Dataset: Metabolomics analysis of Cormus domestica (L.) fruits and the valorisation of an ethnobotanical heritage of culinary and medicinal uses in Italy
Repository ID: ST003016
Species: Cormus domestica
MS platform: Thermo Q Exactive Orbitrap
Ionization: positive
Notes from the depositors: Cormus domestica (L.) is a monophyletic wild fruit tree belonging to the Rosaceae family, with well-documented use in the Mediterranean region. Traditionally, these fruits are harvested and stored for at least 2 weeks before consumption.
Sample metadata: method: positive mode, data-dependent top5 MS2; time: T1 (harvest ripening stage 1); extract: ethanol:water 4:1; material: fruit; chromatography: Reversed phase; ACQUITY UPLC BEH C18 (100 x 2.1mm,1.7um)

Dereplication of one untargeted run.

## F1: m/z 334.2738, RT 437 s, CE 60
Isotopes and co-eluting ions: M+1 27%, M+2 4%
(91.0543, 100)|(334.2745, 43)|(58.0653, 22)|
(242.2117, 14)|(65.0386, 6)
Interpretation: C21H36NO2+; most likely C21H36NO2 as [M]+. No structure assigned. Class: Benzene and substituted derivatives. Confidence 0.98.
Structure candidates for C21H36NO2 [M]+, most likely first: C[N+](C)(CCCCCCCCCCCC(=O)O)Cc1ccccc1 (in silico), p=0.20; not listed, p=0.80

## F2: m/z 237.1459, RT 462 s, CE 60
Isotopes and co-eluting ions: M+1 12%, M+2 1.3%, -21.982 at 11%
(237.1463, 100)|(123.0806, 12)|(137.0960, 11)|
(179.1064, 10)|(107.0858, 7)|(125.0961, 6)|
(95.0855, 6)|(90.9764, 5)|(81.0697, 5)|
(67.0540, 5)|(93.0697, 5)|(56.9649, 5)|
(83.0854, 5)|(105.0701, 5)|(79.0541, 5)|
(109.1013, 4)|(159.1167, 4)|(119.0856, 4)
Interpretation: Ion formula C12H22NaO3+; adduct and structure open. This ion alone may not settle the call. Confidence 0.98.

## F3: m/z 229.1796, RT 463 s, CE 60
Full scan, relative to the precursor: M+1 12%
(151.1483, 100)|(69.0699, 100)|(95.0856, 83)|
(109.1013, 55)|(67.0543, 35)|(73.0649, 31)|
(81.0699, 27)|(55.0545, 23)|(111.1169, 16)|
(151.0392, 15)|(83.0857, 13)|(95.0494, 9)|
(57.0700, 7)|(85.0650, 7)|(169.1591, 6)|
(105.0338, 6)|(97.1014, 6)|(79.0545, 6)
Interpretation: C13H25O3+; most likely C13H24O3 as [M+H]+. No structure assigned. Confidence 0.76.
